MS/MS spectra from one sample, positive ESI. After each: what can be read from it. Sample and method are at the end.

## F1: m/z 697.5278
146.9814, 8 | 458.4209, 33 | 492.4812, 7 | 514.4598, 216 | 638.4524, 315 C34H66NNaO6P+ (loss of C3H9N) | 697.5267, 1000 C37H75N2NaO6P+ (precursor)
What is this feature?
Lipid SM 32:1;O2 (C37H75N2O6P, [M+Na]+); chains and positions are not fixed. Estimated probability 0.96. tR 311 s.

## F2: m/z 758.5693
125.0019, 10 | 184.0735, 185 C5H15NO4P+ | 282.2772, 8 | 509.1792, 6 | 565.2495, 7 | 621.3171, 25 | 643.2771, 8 | 643.3010, 27 | 666.3593, 20 | 666.3845, 43 | 679.3661, 182 | 708.1791, 15 | 708.3590, 18 | 708.4181, 279 | 708.5115, 10 | 722.4234, 102 | 722.4779, 13 | 722.5253, 10 | 722.5740, 35 | 741.5360, 8 | 756.1602, 10 | 758.5641, 1000 C42H81NO8P+ (precursor)
Which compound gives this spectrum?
phosphatidylcholine; PC 34:2; C42H80NO8P; [M+H]+. tR 299 s.

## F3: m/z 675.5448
124.9975, 21 | 184.0728, 800 C5H15NO4P+ | 616.1788, 162 | 617.1866, 50 | 675.5439, 1000 C37H76N2O6P+ (precursor)
Identity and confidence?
Lipid: SM 32:1;O2 (C37H75N2O6P, [M+H]+). tR 317 s.

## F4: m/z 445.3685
137.0597, 40 C8H9O2+ | 139.0753, 36 C8H11O2+ | 149.0963, 29 C10H13O+ | 151.0753, 50 C9H11O2+ | 165.0884, 38 | 177.0898, 66 C11H13O2+ | 189.1267, 29 C13H17O+ | 193.0851, 31 C11H13O3+ | 193.1217, 36 C12H17O2+ | 207.1370, 36 C13H19O2+ | 277.2166, 29 C18H29O2+ (loss of C11H20O) | 289.2881, 32 C21H37+ (loss of C8H12O3) | 291.2284, 30 | 314.9985, 31 | 319.2331, 39 | 385.3456, 161 C27H45O+ (loss of C2H4O2) | 399.3598, 114 C28H47O+ (loss of CH2O2) | 403.3609, 105 | 417.3728, 126 C28H49O2+ (loss of CO) | 417.3904, 51 | 427.3579, 173 C29H47O2+ (loss of H2O) | 445.3678, 1000 C29H49O3+ (precursor)
Identity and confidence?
The ion is C29H49O3+. Likely class: Prenol lipids. Estimated probability 0.97. tR 300 s.

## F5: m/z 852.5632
413.2674, 104 | 575.5045, 1000 C37H67O4+ | 785.5892, 25 | 796.5458, 45 | 803.5508, 110 | 835.5357, 116 C43H80O13P+ (loss of NH3) | 852.5597, 156 C43H83NO13P+ (precursor)
Annotation?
[M+NH4]+ of PI 34:2, C43H79O13P (rule-based lipid annotation). tR 316 s.

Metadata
Organism or sample type: Mus musculus
Preparation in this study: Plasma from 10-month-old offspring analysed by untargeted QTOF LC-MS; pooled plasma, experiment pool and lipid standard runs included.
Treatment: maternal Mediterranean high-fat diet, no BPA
Material: plasma
Time: 10 months
Dataset: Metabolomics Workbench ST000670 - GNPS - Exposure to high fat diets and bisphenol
